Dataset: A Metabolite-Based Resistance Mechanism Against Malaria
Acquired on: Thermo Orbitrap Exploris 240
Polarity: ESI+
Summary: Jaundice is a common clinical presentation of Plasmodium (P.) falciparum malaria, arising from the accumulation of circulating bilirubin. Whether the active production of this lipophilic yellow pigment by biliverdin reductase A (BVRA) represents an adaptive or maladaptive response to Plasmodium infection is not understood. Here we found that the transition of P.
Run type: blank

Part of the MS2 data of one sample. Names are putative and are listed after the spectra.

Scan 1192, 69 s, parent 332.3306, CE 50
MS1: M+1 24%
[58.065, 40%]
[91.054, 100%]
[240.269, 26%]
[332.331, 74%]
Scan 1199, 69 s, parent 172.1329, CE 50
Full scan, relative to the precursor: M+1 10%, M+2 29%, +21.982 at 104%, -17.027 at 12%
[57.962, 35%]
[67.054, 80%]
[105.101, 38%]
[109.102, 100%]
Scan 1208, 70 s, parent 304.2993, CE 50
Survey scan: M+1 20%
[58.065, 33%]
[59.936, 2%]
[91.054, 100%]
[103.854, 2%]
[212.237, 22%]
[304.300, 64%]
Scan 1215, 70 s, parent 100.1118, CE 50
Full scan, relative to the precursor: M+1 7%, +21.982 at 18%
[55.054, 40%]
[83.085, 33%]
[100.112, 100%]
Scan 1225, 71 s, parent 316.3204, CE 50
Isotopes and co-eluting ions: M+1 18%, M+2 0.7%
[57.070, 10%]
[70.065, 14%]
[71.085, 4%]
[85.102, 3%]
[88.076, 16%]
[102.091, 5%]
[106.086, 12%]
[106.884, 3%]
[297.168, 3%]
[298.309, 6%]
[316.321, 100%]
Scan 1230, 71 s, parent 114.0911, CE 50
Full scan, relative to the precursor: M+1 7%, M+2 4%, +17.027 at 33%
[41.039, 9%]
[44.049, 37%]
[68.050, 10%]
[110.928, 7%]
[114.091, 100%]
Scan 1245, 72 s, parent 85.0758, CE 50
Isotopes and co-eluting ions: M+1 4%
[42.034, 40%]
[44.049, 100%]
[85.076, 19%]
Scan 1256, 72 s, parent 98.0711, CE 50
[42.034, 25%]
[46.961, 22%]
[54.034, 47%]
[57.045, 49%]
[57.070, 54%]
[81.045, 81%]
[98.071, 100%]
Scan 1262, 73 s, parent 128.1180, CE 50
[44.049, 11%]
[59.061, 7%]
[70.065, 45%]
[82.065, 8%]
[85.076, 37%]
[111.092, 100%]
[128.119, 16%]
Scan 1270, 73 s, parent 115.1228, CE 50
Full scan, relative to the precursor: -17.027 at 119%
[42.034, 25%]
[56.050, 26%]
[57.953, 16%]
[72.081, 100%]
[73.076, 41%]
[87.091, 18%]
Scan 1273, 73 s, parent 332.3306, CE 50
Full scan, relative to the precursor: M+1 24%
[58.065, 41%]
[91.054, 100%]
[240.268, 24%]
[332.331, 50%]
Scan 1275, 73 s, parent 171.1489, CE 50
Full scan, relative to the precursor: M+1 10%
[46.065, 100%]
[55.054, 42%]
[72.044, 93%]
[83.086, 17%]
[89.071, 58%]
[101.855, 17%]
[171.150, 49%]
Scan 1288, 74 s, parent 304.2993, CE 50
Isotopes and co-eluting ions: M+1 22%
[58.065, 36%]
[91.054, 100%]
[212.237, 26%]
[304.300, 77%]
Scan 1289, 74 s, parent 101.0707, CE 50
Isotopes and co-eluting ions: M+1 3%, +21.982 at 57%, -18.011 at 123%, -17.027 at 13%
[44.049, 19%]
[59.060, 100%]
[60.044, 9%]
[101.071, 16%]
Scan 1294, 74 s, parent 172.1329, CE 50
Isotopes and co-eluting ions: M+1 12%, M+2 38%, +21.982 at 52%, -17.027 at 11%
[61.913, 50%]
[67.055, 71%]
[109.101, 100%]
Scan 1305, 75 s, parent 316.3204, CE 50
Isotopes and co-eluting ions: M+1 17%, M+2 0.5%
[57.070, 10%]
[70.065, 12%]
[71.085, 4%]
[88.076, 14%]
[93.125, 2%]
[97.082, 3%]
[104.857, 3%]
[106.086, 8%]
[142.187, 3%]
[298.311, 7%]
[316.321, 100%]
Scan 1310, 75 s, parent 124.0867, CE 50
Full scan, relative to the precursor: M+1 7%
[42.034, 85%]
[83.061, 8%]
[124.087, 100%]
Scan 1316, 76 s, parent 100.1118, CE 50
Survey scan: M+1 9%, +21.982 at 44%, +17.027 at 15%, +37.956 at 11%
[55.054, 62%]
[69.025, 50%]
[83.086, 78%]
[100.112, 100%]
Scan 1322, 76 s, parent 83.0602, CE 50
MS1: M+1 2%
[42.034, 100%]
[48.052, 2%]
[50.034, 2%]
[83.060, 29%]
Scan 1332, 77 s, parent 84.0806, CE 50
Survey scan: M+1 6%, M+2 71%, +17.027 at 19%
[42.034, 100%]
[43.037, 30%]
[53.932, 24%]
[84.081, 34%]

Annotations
1192 (332.3306): The ion is C23H42N+. Likely class: Benzene and substituted derivatives.
Annotated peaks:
  332.331 C23H42N+ precursor
  240.269 C16H34N+ loss of C7H8
  91.054 C7H7+
  58.065 C3H8N+
1199 (172.1329): The ion is C9H18NO2+.
Annotated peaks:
  109.102 C8H13+ loss of CH5NO2
  67.054 C5H7+
1208 (304.2993): The ion is C21H38N+. Likely class: Benzene and substituted derivatives. Confidence 1.00.
Annotated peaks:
  304.300 C21H38N+ precursor
  212.237 C14H30N+ loss of C7H8
  91.054 C7H7+
  58.065 C3H8N+
1215 (100.1118): The ion is C6H14N+. Confidence 1.00.
Annotated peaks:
  100.112 C6H14N+ precursor
  83.085 C6H11+ loss of NH3
  55.054 C4H7+ loss of C2H7N
1225 (316.3204): The ion is C19H42NO2+.
Annotated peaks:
  316.321 C19H42NO2+ precursor
  298.309 C19H40NO+ loss of H2O
  85.102 C6H13+
  71.085 C5H11+
  57.070 C4H9+
1230 (114.0911): The ion is C6H12NO+.
Annotated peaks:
  114.091 C6H12NO+ precursor
  68.050 C4H6N+ loss of C2H6O
  44.049 C2H6N+ loss of C4H6O
  41.039 C3H5+ loss of C3H7NO
1245 (85.0758): The ion is C4H9N2+.
Annotated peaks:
  85.076 C4H9N2+ precursor
  44.049 C2H6N+ loss of C2H3N
  42.034 C2H4N+ loss of C2H5N
1256 (98.0711): The ion is C4H8N3+.
Annotated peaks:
  98.071 C4H8N3+ precursor
  81.045 C4H5N2+ loss of NH3
  57.045 C2H5N2+ loss of C2H3N
  54.034 C3H4N+ loss of CH4N2
  42.034 C2H4N+ loss of C2H4N2
1262 (128.1180): C6H14N3+; most likely C6H13N3 as [M+H]+. No structure assigned.
Annotated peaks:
  128.119 C6H14N3+ precursor
  111.092 C6H11N2+ loss of NH3
  85.076 C4H9N2+ loss of C2H5N
  82.065 C5H8N+ loss of CH6N2
  70.065 C4H8N+ loss of C2H6N2
  59.061 C2H7N2+ loss of C4H7N
  44.049 C2H6N+ loss of C4H8N2
Chance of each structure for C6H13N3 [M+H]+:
  2-(2-methyl-4,5-dihydroimidazol-1-yl)ethanamine, CC1=NCCN1CCN, p=12%
  (2-methyl-1,4,5,6-tetrahydropyrimidin-6-yl)methanamine, CC1=NCCC(CN)N1, p=6%
  2,6-dimethyl-1,4,5,6-tetrahydropyrimidin-4-amine, CC1=NC(N)CC(C)N1, p=4%
  something else, p=78%
1270 (115.1228): The ion is C6H15N2+.
Annotated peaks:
  87.091 C4H11N2+ loss of C2H4
  73.076 C3H9N2+ loss of C3H6
  72.081 C4H10N+ loss of C2H5N
  56.050 C3H6N+ loss of C3H9N
  42.034 C2H4N+ loss of C4H11N
1273 (332.3306): [M]+ of C23H42N: Benzyl-dimethyl-tetradecylammonium, CCCCCCCCCCCCCC[N+](C)(C)Cc1ccccc1, or an isomer much like it. Likely class: Benzene and substituted derivatives.
Annotated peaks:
  332.331 C23H42N+ precursor
  240.268 C16H34N+ loss of C7H8
  91.054 C7H7+
  58.065 C3H8N+
Chance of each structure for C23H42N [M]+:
  Benzyl-dimethyl-tetradecylammonium, CCCCCCCCCCCCCC[N+](C)(C)Cc1ccccc1, p=97%
  something else, p=3%
1275 (171.1489): C9H18N2O, seen as [M+H]+; assigned to 3-Cyclohexyl-1,1-dimethylurea, CN(C)C(=O)NC1CCCCC1. Likely class: Organic carbonic acids and derivatives.
Annotated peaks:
  171.150 C9H19N2O+ precursor
  89.071 C3H9N2O+ loss of C6H10
  83.086 C6H11+ (*C1CCCCC1)
  72.044 C3H6NO+ loss of C6H13N
  55.054 C4H7+
  46.065 C2H8N+
Chance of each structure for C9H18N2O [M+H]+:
  3-Cyclohexyl-1,1-dimethylurea, CN(C)C(=O)NC1CCCCC1, p=92%
  something else, p=8%
1288 (304.2993): [M]+ of C21H38N: Benzododecinium, CCCCCCCCCCCC[N+](C)(C)Cc1ccccc1, or an isomer much like it. Likely class: Benzene and substituted derivatives.
Annotated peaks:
  304.300 C21H38N+ precursor
  212.237 C14H30N+ loss of C7H8
  91.054 C7H7+
  58.065 C3H8N+
Chance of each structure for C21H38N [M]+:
  Benzododecinium, CCCCCCCCCCCC[N+](C)(C)Cc1ccccc1, p=97%
  something else, p=3%
1289 (101.0707): The ion is C4H9N2O+. Confidence 0.98.
Annotated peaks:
  101.071 C4H9N2O+ precursor
  60.044 C2H6NO+ loss of C2H3N
  59.060 C2H7N2+ loss of C2H2O
  44.049 C2H6N+ loss of C2H3NO
1294 (172.1329): The ion is C9H18NO2+. Confidence 0.99.
Annotated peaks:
  109.101 C8H13+ loss of CH5NO2
  67.055 C5H7+
1305 (316.3204): The ion is C19H42NO2+.
Annotated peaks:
  316.321 C19H42NO2+ precursor
  298.311 C19H40NO+ loss of H2O
  71.085 C5H11+
  57.070 C4H9+
1310 (124.0867): C6H10N3+; most likely C6H9N3 as [M+H]+. No structure assigned. Confidence 0.92.
Annotated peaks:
  124.087 C6H10N3+ precursor
  83.061 C4H7N2+ loss of C2H3N
  42.034 C2H4N+ loss of C4H6N2
Chance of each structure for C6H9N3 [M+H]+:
  2,4,6-trimethyl-1,3,5-triazine, Cc1nc(C)nc(C)n1, p=43%
  3,3'-Iminobispropanenitrile, N#CCCNCCC#N, p=10%
  2,5-dimethylpyrimidin-4-amine, Cc1ncc(C)c(N)n1, p=3%
  something else, p=44%
1316 (100.1118): The ion is C6H14N+.
Annotated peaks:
  100.112 C6H14N+ precursor
  83.086 C6H11+ loss of NH3
  55.054 C4H7+ loss of C2H7N
1322 (83.0602): The ion is C4H7N2+. Confidence 0.99.
Annotated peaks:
  83.060 C4H7N2+ precursor
  42.034 C2H4N+ loss of C2H3N
1332 (84.0806): The ion is C5H10N+. Possibly formed in the source. Confidence 1.00.
Annotated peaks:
  84.081 C5H10N+ precursor
  42.034 C2H4N+ loss of C3H6
